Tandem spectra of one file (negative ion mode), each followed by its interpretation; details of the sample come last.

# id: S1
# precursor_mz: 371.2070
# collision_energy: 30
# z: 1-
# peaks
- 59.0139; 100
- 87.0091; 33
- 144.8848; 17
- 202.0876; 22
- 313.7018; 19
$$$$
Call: Composition C19H31O7-; not identified further. Confidence 0.93. Retention time: 564 s.
Peak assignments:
  59.0139 C2H3O2-
  87.0091 C3H3O3-

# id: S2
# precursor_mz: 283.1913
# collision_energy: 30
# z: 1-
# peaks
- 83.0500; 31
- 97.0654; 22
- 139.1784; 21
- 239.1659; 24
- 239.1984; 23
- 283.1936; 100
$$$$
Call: Composition C16H27O4-; not identified further. Confidence 0.98. Retention time: 564 s.
Peak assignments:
  83.0500 C5H7O-
  97.0654 C6H9O-
  239.1659 C14H23O3-
  283.1936 C16H27O4- (precursor)

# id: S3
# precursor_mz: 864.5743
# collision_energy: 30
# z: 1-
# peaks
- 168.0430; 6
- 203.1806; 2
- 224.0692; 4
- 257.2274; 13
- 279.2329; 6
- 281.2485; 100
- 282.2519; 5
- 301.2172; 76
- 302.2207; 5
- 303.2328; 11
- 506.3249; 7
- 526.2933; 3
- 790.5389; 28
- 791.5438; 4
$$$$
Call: Level 3: PC 18:1_20:5 | C46H80NO8P | [M+CH3COO]-. Retention time: 565 s.
Peak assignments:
  168.0430 C4H11NO4P-
  224.0692 C7H15NO5P-
  257.2274 C19H29-
  279.2329 C18H31O2-
  281.2485 C18H33O2-
  301.2172 C20H29O2-
  303.2328 C20H31O2-
  506.3249 C25H49NO7P-
  790.5389 C45H77NO8P-

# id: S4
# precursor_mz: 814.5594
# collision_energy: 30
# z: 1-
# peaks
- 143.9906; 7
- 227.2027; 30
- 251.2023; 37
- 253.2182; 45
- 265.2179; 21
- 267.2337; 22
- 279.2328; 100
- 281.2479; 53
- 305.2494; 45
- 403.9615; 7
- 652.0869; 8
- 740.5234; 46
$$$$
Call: [M+CH3COO]- of PC 34:3, C42H78NO8P (rule-based lipid annotation). Retention time: 565 s.
Peak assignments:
  251.2023 C16H27O2-
  253.2182 C16H29O2-
  265.2179 C17H29O2-
  267.2337 C17H31O2-
  279.2328 C18H31O2-
  281.2479 C18H33O2-
  305.2494 C20H33O2-
  740.5234 C41H75NO8P-

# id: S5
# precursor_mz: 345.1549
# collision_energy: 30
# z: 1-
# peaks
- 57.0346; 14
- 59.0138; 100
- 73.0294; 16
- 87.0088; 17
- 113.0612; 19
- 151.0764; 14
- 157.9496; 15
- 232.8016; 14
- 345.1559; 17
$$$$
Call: Composition C16H25O8-; not identified further. Confidence 0.97. Retention time: 565 s.
Peak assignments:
  57.0346 C3H5O-
  59.0138 C2H3O2-
  73.0294 C3H5O2-
  87.0088 C3H3O3-
  113.0612 C6H9O2-
  151.0764 C9H11O2-
  345.1559 C16H25O8- (precursor)

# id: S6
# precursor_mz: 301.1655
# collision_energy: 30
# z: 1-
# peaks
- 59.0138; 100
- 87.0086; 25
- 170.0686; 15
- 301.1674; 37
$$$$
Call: Composition C15H25O6-; not identified further. Confidence 0.94. Retention time: 565 s.
Peak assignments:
  59.0138 C2H3O2-
  87.0086 C3H3O3-
  301.1674 C15H25O6- (precursor)

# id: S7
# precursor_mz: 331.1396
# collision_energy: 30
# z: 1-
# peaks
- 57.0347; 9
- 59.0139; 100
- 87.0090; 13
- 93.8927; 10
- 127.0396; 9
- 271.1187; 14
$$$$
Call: Composition C15H23O8-; not identified further. Confidence 0.99. Retention time: 565 s.
Peak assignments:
  57.0347 C3H5O-
  59.0139 C2H3O2-
  87.0090 C3H3O3-
  127.0396 C6H7O3-
  271.1187 C13H19O6-

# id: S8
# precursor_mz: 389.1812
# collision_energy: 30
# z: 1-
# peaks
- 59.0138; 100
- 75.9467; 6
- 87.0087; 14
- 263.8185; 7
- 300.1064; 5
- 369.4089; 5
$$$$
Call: Composition C18H29O9-; not identified further. Confidence 0.93. Retention time: 565 s.
Peak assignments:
  59.0138 C2H3O2-
  87.0087 C3H3O3-

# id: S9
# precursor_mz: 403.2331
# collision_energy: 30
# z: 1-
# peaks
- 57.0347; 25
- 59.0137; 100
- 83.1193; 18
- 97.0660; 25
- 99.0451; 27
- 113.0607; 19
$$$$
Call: Composition C20H35O8-; not identified further. Confidence 0.98. Retention time: 566 s.
Peak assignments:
  57.0347 C3H5O-
  59.0137 C2H3O2-
  97.0660 C6H9O-
  99.0451 C5H7O2-
  113.0607 C6H9O2-

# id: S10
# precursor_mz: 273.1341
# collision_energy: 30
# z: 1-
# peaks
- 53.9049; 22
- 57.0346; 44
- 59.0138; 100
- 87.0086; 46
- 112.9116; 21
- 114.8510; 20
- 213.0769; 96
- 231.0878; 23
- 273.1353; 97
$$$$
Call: Composition C13H21O6-; not identified further. Confidence 1.00. Retention time: 566 s.
Peak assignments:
  57.0346 C3H5O-
  59.0138 C2H3O2-
  87.0086 C3H3O3-
  213.0769 C10H13O5-
  231.0878 C10H15O6-
  273.1353 C13H21O6- (precursor)

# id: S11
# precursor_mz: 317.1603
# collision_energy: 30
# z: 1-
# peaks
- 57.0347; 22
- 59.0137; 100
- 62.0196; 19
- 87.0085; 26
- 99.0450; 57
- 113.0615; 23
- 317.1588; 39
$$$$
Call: Composition C15H25O7-; not identified further. Confidence 0.92. Retention time: 566 s.
Peak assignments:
  57.0347 C3H5O-
  59.0137 C2H3O2-
  87.0085 C3H3O3-
  99.0450 C5H7O2-
  113.0615 C6H9O2-
  317.1588 C15H25O7- (precursor)

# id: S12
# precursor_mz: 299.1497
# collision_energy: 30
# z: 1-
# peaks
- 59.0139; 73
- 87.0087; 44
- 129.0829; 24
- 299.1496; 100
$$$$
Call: Composition C15H23O6-; not identified further. Confidence 0.96. Retention time: 566 s.
Peak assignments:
  59.0139 C2H3O2-
  87.0087 C3H3O3-
  299.1496 C15H23O6- (precursor)

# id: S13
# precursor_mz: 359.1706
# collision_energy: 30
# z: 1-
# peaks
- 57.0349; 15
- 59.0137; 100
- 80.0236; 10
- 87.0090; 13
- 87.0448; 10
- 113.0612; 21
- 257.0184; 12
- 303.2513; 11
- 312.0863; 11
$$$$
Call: Composition C17H27O8-; not identified further. Confidence 0.99. Retention time: 567 s.
Peak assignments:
  57.0349 C3H5O-
  59.0137 C2H3O2-
  87.0090 C3H3O3-
  87.0448 C4H7O2-
  113.0612 C6H9O2-

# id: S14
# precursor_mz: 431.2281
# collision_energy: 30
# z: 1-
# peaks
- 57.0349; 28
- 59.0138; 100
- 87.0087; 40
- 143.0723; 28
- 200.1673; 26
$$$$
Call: Composition C21H35O9-; not identified further. Confidence 0.95. Retention time: 567 s.
Peak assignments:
  57.0349 C3H5O-
  59.0138 C2H3O2-
  87.0087 C3H3O3-
  143.0723 C7H11O3-

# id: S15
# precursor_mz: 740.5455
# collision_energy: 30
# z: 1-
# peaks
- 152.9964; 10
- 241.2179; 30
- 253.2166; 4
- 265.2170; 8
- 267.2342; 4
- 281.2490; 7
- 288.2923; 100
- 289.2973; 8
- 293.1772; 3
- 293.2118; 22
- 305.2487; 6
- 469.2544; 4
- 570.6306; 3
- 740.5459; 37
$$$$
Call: Not annotated. Retention time: 567 s.

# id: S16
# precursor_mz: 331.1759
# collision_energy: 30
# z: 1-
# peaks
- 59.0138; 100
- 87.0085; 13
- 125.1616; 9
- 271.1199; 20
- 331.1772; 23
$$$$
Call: Composition C16H27O7-; not identified further. Confidence 0.98. Retention time: 567 s.
Peak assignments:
  59.0138 C2H3O2-
  87.0085 C3H3O3-
  331.1772 C16H27O7- (precursor)

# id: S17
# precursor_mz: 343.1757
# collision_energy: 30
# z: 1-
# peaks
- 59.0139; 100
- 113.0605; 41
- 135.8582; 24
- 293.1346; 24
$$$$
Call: Composition C17H27O7-; not identified further. Confidence 0.93. Retention time: 567 s.
Peak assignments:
  59.0139 C2H3O2-
  113.0605 C6H9O2-

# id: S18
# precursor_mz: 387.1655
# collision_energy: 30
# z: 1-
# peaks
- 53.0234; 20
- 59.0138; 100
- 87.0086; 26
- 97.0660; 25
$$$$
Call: Composition C18H27O9-; not identified further. Confidence 0.98. Retention time: 567 s.
Peak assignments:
  59.0138 C2H3O2-
  87.0086 C3H3O3-
  97.0660 C6H9O-

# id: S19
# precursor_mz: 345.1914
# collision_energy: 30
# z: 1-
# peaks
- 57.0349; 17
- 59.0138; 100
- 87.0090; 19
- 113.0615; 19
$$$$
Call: Composition C17H29O7-; not identified further. Confidence 0.98. Retention time: 567 s.
Peak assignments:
  57.0349 C3H5O-
  59.0138 C2H3O2-
  87.0090 C3H3O3-
  113.0615 C6H9O2-

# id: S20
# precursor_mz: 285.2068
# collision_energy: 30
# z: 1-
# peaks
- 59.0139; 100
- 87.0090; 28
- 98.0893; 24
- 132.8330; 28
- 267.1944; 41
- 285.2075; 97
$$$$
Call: Composition C16H29O4-; not identified further. Confidence 0.99. Retention time: 567 s.
Peak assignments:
  59.0139 C2H3O2-
  87.0090 C3H3O3-
  285.2075 C16H29O4- (precursor)

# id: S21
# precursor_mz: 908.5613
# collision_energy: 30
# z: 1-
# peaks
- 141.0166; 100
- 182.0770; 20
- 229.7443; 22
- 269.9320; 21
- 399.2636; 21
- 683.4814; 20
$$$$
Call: No annotation. Retention time: 567 s.

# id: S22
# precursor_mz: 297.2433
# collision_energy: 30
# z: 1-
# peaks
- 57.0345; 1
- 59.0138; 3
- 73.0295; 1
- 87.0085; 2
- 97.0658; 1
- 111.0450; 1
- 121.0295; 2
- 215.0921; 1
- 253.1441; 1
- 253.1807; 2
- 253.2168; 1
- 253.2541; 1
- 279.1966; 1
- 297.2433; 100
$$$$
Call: Ion C18H33O3-, likely [M-H]- of C18H34O3; structure open. Confidence 0.80. Retention time: 568 s.
Peak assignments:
  57.0345 C3H5O-
  59.0138 C2H3O2-
  73.0295 C3H5O2-
  87.0085 C3H3O3-
  97.0658 C6H9O-
  111.0450 C6H7O2-
  253.1807 C15H25O3-
  253.2168 C16H29O2-
  253.2541 C17H33O-
  297.2433 C18H33O3- (precursor)

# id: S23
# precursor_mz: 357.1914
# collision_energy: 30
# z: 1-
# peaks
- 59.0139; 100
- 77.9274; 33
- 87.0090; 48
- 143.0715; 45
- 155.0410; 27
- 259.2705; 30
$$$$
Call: Composition C18H29O7-; not identified further. Confidence 0.99. Retention time: 568 s.
Peak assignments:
  59.0139 C2H3O2-
  87.0090 C3H3O3-
  143.0715 C7H11O3-

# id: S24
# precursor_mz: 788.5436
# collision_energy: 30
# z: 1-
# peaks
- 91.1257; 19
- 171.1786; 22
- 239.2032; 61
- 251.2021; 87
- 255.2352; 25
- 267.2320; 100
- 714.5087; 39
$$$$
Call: Ion C42H79NO10P-, likely [M+CH3COO]- of C40H76NO8P; structure open. Class: Glycerophospholipids. Confidence 0.95. Retention time: 568 s.
Peak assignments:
  251.2021 C16H27O2-
  267.2320 C17H31O2-
  714.5087 C39H73NO8P-

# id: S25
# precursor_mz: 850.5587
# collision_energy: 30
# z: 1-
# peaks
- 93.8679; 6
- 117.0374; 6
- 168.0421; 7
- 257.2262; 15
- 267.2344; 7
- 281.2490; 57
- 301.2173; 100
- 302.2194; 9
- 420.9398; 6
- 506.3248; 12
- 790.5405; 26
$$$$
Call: Lipid: PC 18:1_20:5 (C46H80NO8P, [M+HCOO]-). Double-bond positions are not determined. Retention time: 568 s.
Peak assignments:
  281.2490 C18H33O2-
  301.2173 C20H29O2-
  506.3248 C25H49NO7P-
  790.5405 C45H77NO8P-

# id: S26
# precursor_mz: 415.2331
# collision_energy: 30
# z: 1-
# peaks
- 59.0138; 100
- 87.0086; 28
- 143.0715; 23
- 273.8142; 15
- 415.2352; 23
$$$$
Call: Composition C21H35O8-; not identified further. Confidence 0.98. Retention time: 568 s.
Peak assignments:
  59.0138 C2H3O2-
  87.0086 C3H3O3-
  143.0715 C7H11O3-
  415.2352 C21H35O8- (precursor)

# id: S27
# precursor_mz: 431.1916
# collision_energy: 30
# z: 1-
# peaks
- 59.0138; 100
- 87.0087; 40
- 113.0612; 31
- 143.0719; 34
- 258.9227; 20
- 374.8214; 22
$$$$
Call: Composition C20H31O10-; not identified further. Confidence 0.95. Retention time: 569 s.
Peak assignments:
  59.0138 C2H3O2-
  87.0087 C3H3O3-
  113.0612 C6H9O2-
  143.0719 C7H11O3-

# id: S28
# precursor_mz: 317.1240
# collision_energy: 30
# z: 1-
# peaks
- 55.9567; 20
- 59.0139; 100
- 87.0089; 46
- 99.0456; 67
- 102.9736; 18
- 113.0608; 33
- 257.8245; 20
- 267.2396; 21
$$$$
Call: Composition C14H21O8-; not identified further. Confidence 0.98. Retention time: 569 s.
Peak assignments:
  59.0139 C2H3O2-
  87.0089 C3H3O3-
  99.0456 C5H7O2-
  113.0608 C6H9O2-

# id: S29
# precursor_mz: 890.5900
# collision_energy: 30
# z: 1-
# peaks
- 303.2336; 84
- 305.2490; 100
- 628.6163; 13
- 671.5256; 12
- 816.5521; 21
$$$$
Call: Fragments are those of a phosphatidylcholine. Mass fits PC 20:3_20:4, C48H82NO8P, as [M+CH3COO]-. Retention time: 569 s.
Peak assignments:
  303.2336 C20H31O2-
  305.2490 C20H33O2-
  671.5256 C42H71O6-

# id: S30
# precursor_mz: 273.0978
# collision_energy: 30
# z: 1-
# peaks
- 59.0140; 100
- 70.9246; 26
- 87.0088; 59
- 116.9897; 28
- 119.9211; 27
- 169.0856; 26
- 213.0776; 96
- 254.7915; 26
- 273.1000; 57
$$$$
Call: Composition C12H17O7-; not identified further. Confidence 0.99. Retention time: 569 s.
Peak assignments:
  59.0140 C2H3O2-
  87.0088 C3H3O3-
  213.0776 C10H13O5-
  273.1000 C12H17O7- (precursor)

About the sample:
Source: Caenorhabditis elegans
MS platform: Thermo Orbitrap ID-X Tribrid
This injection: medium: NGM plates with OP50, 51 mM NaCl; time: day 1 adult; material: whole worms (day 1 adults); method: negative mode lipidomics, C18; genotype: osm-8(dr170) ptr-23(dr180) double mutant; chromatography: Reversed phase; Thermo Accucore Vanquish C18+ UHPLC (100 x 2.1mm, 1.5um)
Dataset: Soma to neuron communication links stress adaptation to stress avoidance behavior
